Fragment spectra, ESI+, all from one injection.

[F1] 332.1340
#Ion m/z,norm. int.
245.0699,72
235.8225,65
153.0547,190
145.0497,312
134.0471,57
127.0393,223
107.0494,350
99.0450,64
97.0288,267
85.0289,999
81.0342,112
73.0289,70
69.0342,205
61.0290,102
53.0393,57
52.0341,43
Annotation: Likely formula C14H18O8 ([M+NH4]+, ion C14H22NO8+). Confidence 0.95. Collision energy 27.5.
Peaks: 153.0547 = C8H9O3+; 145.0497 = C6H9O4+; 127.0393 = C6H7O3+; 107.0494 = C7H7O+; 99.0450 = C5H7O2+; 97.0288 = C5H5O2+; 85.0289 = C4H5O2+; 81.0342 = C5H5O+; 73.0289 = C3H5O2+; 69.0342 = C4H5O+; 61.0290 = C2H5O2+; 53.0393 = C4H5+
Chance of each structure for C14H18O8 [M+NH4]+: O=C(O)Cc1ccc(OC2OC(CO)C(O)C(O)C2O)cc1 25%; O=C(Cc1ccc(O)cc1)OC1OC(CO)C(O)C(O)C1O (in silico) 5%; 2-Hydroxyphenylacetic acid O-b-glucoside, O=C(O)Cc1ccccc1OC1OC(CO)C(O)C(O)C1O 4%; Mandelic acid O-Glucopyranoside, O=C(O)C(OC1OC(CO)C(O)C(O)C1O)c1ccccc1 4%; other 62%

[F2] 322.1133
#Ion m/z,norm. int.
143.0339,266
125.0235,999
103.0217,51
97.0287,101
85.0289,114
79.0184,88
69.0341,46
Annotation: The ion is C12H20NO9+. Confidence 1.00. Collision energy 27.5.
Peaks: 143.0339 = C6H7O4+; 125.0235 = C6H5O3+; 97.0287 = C5H5O2+; 85.0289 = C4H5O2+; 79.0184 = C5H3O+; 69.0341 = C4H5O+

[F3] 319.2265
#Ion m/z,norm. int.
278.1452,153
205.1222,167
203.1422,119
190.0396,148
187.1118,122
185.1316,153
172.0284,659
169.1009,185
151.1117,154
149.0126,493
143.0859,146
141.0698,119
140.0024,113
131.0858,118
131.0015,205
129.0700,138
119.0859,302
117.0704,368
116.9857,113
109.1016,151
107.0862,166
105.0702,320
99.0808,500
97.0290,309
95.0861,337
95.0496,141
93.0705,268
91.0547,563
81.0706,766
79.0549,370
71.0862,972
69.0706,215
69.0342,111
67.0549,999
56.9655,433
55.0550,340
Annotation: The ion is C20H31O3+. Confidence 1.00. Collision energy 27.5.
Peaks: 205.1222 = C13H17O2+; 187.1118 = C13H15O+; 169.1009 = C13H13+; 151.1117 = C10H15O+; 143.0859 = C11H11+; 141.0698 = C11H9+; 131.0858 = C10H11+; 129.0700 = C10H9+; 119.0859 = C9H11+; 117.0704 = C9H9+; 109.1016 = C8H13+; 107.0862 = C8H11+; 105.0702 = C8H9+; 99.0808 = C6H11O+; 97.0290 = C5H5O2+; 95.0861 = C7H11+; 95.0496 = C6H7O+; 93.0705 = C7H9+; 91.0547 = C7H7+; 81.0706 = C6H9+; 79.0549 = C6H7+; 71.0862 = C5H11+; 69.0706 = C5H9+; 69.0342 = C4H5O+; 67.0549 = C5H7+; 55.0550 = C4H7+

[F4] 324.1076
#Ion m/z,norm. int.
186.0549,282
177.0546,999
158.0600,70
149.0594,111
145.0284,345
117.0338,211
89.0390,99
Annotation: The ion is C15H18NO7+. Confidence 1.00. Collision energy 27.5.
Peaks: 186.0549 = C11H8NO2+; 177.0546 = C10H9O3+; 158.0600 = C10H8NO+; 149.0594 = C9H9O2+; 145.0284 = C9H5O2+; 117.0338 = C8H5O+; 89.0390 = C7H5+

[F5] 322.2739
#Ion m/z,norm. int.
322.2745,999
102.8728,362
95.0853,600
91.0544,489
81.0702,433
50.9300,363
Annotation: The ion is C20H36NO2+. Confidence 1.00. Collision energy 27.5.
Peaks: 322.2745 = C20H36NO2+ precursor; 95.0853 = C7H11+; 91.0544 = C7H7+; 81.0702 = C6H9+
Chance of each structure for C20H32O2 [M+NH4]+: mestanolone, CC12CCC(=O)CC1CCC1C2CCC2(C)C1CCC2(C)O 41%; other 59%

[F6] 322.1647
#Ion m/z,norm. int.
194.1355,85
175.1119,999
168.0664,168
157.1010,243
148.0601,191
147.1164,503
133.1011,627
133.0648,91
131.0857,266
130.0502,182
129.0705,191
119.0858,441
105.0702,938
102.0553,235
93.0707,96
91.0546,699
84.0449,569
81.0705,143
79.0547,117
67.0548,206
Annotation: The ion is C17H24NO5+. Confidence 0.99. Collision energy 27.5.
Peaks: 175.1119 = C12H15O+; 168.0664 = C8H10NO3+; 157.1010 = C12H13+; 148.0601 = C5H10NO4+; 147.1164 = C11H15+; 133.1011 = C10H13+; 133.0648 = C9H9O+; 131.0857 = C10H11+; 130.0502 = C5H8NO3+; 129.0705 = C10H9+; 119.0858 = C9H11+; 105.0702 = C8H9+; 102.0553 = C4H8NO2+; 93.0707 = C7H9+; 91.0546 = C7H7+; 84.0449 = C4H6NO+; 81.0705 = C6H9+; 79.0547 = C6H7+; 67.0548 = C5H7+

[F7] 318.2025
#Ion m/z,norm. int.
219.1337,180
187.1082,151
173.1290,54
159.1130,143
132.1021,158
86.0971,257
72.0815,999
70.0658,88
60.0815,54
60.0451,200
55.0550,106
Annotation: Likely formula C14H27N3O5 ([M+H]+, ion C14H28N3O5+). Confidence 0.98. Collision energy 27.5.
Peaks: 219.1337 = C9H19N2O4+ (loss of C5H9NO); 187.1082 = C8H15N2O3+; 173.1290 = C8H17N2O2+; 159.1130 = C7H15N2O2+; 132.1021 = C6H14NO2+; 86.0971 = C5H12N+; 72.0815 = C4H10N+; 70.0658 = C4H8N+; 60.0815 = C3H10N+; 60.0451 = C2H6NO+; 55.0550 = C4H7+
Chance of each structure for C14H27N3O5 [M+H]+: Val-Ser-Leu, CC(C)CC(NC(=O)C(CO)NC(=O)C(N)C(C)C)C(=O)O 30%; Val-Ser-Ile, CCC(C)C(NC(=O)C(CO)NC(=O)C(N)C(C)C)C(=O)O 9%; other 61%

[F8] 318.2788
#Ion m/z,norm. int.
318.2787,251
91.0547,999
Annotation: The ion is C21H36NO+. Confidence 1.00. Collision energy 27.5.
Peaks: 318.2787 = C21H36NO+ precursor; 91.0547 = C7H7+

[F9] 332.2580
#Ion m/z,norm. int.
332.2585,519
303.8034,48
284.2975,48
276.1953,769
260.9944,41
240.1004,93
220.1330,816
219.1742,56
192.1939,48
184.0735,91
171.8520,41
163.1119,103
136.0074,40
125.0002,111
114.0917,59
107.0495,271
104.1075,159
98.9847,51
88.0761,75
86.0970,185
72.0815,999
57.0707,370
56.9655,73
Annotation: The ion is C21H34NO2+. Confidence 1.00. Collision energy 27.5.
Peaks: 332.2585 = C21H34NO2+ precursor; 220.1330 = C13H18NO2+; 219.1742 = C15H23O+; 163.1119 = C11H15O+; 114.0917 = C6H12NO+; 107.0495 = C7H7O+; 104.1075 = C5H14NO+; 88.0761 = C4H10NO+; 86.0970 = C5H12N+; 72.0815 = C4H10N+; 57.0707 = C4H9+
Chance of each structure for C21H33NO2 [M+H]+: CC(C)(C)c1cc(CCC(=O)N2CCCC2)cc(C(C)(C)C)c1O 12%; other 88%

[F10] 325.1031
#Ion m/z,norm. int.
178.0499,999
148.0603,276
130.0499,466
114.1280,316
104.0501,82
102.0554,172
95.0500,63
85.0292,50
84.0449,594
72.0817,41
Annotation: Likely formula C14H16N2O7 ([M+H]+, ion C14H17N2O7+). Confidence 0.96. Collision energy 27.5.
Peaks: 178.0499 = C9H8NO3+; 148.0603 = C5H10NO4+; 130.0499 = C5H8NO3+; 104.0501 = C7H6N+; 102.0554 = C4H8NO2+; 95.0500 = C6H7O+; 85.0292 = C4H5O2+; 84.0449 = C4H6NO+; 72.0817 = C4H10N+

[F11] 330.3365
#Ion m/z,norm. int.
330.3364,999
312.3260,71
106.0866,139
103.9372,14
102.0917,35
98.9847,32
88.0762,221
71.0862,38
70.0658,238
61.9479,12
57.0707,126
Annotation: The ion is C20H44NO2+. Confidence 1.00. Collision energy 27.5.
Peaks: 330.3364 = C20H44NO2+ precursor; 312.3260 = C20H42NO+ (loss of H2O); 71.0862 = C5H11+; 57.0707 = C4H9+

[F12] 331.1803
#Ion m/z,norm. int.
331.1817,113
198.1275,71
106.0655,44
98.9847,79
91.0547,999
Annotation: Likely formula C22H22N2O ([M+H]+, ion C22H23N2O+). Confidence 0.96. Collision energy 27.5.
Peaks: 331.1817 = C22H23N2O+ precursor; 198.1275 = C14H16N+; 106.0655 = C7H8N+; 91.0547 = C7H7+

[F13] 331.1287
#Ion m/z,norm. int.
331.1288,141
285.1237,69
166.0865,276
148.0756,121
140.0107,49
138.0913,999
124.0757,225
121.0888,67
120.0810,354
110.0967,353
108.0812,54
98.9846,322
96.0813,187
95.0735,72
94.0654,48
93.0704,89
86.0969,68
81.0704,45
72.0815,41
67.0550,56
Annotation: The ion is C17H19N2O5+. Confidence 0.97. Collision energy 27.5.
Peaks: 331.1288 = C17H19N2O5+ precursor; 285.1237 = C16H17N2O3+ (loss of CH2O2); 166.0865 = C9H12NO2+; 148.0756 = C9H10NO+; 138.0913 = C8H12NO+; 124.0757 = C7H10NO+; 120.0810 = C8H10N+; 110.0967 = C7H12N+; 108.0812 = C7H10N+; 96.0813 = C6H10N+; 94.0654 = C6H8N+; 93.0704 = C7H9+; 86.0969 = C5H12N+; 81.0704 = C6H9+; 72.0815 = C4H10N+; 67.0550 = C5H7+

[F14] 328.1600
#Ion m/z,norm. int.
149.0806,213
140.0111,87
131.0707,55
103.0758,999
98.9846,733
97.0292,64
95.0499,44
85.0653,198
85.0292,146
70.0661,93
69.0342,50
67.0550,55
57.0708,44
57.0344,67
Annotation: Likely formula C12H22O9 ([M+NH4]+, ion C12H26NO9+). Confidence 0.98. Collision energy 27.5.
Peaks: 149.0806 = C6H13O4+; 131.0707 = C6H11O3+; 103.0758 = C5H11O2+; 97.0292 = C5H5O2+; 95.0499 = C6H7O+; 85.0653 = C5H9O+; 85.0292 = C4H5O2+; 69.0342 = C4H5O+; 67.0550 = C5H7+; 57.0708 = C4H9+; 57.0344 = C3H5O+

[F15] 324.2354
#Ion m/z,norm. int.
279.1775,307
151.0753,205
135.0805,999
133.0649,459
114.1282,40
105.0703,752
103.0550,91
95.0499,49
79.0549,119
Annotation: Level 4: C19H33NOS | [M+H]+. Collision energy 27.5.
Peaks: 279.1775 = C17H27OS+ (loss of C2H7N); 135.0805 = C9H11O+; 133.0649 = C9H9O+; 114.1282 = C7H16N+; 105.0703 = C8H9+; 103.0550 = C8H7+; 95.0499 = C6H7O+; 79.0549 = C6H7+

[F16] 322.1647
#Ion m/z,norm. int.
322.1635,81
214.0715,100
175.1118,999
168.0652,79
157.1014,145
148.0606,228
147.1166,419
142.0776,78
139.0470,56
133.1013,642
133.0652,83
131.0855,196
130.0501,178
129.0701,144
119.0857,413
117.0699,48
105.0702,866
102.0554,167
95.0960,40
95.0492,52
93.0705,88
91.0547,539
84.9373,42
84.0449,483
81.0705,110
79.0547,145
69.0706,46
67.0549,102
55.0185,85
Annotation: The ion is C17H24NO5+. Confidence 0.99. Collision energy 27.5.
Peaks: 322.1635 = C17H24NO5+ precursor; 214.0715 = C9H12NO5+; 175.1118 = C12H15O+; 168.0652 = C8H10NO3+; 157.1014 = C12H13+; 148.0606 = C5H10NO4+; 147.1166 = C11H15+; 133.1013 = C10H13+; 133.0652 = C9H9O+; 131.0855 = C10H11+; 130.0501 = C5H8NO3+; 129.0701 = C10H9+; 119.0857 = C9H11+; 117.0699 = C9H9+; 105.0702 = C8H9+; 102.0554 = C4H8NO2+; 95.0492 = C6H7O+; 93.0705 = C7H9+; 91.0547 = C7H7+; 84.0449 = C4H6NO+; 81.0705 = C6H9+; 79.0547 = C6H7+; 69.0706 = C5H9+; 67.0549 = C5H7+; 55.0185 = C3H3O+

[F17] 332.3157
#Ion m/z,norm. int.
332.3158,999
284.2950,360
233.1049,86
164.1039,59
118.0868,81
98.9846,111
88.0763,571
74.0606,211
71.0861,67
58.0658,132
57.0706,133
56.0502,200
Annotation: The ion is C19H42NO3+. Confidence 0.97. Collision energy 27.5.
Peaks: 332.3158 = C19H42NO3+ precursor; 284.2950 = C18H38NO+ (loss of CH4O2); 118.0868 = C5H12NO2+; 88.0763 = C4H10NO+; 74.0606 = C3H8NO+; 71.0861 = C5H11+; 58.0658 = C3H8N+; 57.0706 = C4H9+; 56.0502 = C3H6N+
Chance of each structure for C19H42NO3 [M]+: CCCCCCCCCCCCCCC[N+](O)(CCO)CCO (in silico) 14%; other 86%

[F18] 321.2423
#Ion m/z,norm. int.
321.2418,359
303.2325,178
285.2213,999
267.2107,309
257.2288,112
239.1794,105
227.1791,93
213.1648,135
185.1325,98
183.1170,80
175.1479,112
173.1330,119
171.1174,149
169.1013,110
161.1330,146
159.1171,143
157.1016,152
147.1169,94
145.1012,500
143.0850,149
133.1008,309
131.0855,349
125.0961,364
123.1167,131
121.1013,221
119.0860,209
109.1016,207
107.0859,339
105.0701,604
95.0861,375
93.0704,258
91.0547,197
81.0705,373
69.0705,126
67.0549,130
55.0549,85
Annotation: Likely formula C20H32O3 ([M+H]+, ion C20H33O3+). Confidence 0.89. Collision energy 27.5.
Peaks: 321.2418 = C20H33O3+ precursor; 303.2325 = C20H31O2+ (loss of H2O); 285.2213 = C20H29O+ (loss of 2 H2O); 267.2107 = C20H27+ (loss of 3 H2O); 239.1794 = C18H23+ (loss of C2H10O3); 227.1791 = C17H23+ (loss of C3H10O3); 175.1479 = C13H19+; 173.1330 = C13H17+; 171.1174 = C13H15+; 169.1013 = C13H13+; 161.1330 = C12H17+; 159.1171 = C12H15+; 157.1016 = C12H13+; 147.1169 = C11H15+; 145.1012 = C11H13+; 143.0850 = C11H11+; 133.1008 = C10H13+; 131.0855 = C10H11+; 125.0961 = C8H13O+; 123.1167 = C9H15+; 121.1013 = C9H13+; 119.0860 = C9H11+; 109.1016 = C8H13+; 107.0859 = C8H11+; 105.0701 = C8H9+; 95.0861 = C7H11+; 93.0704 = C7H9+; 91.0547 = C7H7+; 81.0705 = C6H9+; 69.0705 = C5H9+; 67.0549 = C5H7+; 55.0549 = C4H7+
Chance of each structure: aphidicolin, CC1(CO)C(O)CCC2(C)C1CCC1CC3CC12CCC3(O)CO as [M+H-H2O]+ 7%; CC1(C)CCC(O)C2(C)C1CCC13CC4CC(OC4(CO)C1)C32 as [M+H]+ 5%; CC1C(=O)C23CC(O)C4C(C)(C)CCCC4(C)C2C(O)CC1C3 as [M+H]+ 5%; other 83%

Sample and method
Organism listed for the study: Physcomitrium patens
Mass spectrometer: Q Exactive
Title: Reference metabolome of Physcomitrium patens, several tissues, redundant spectra removed
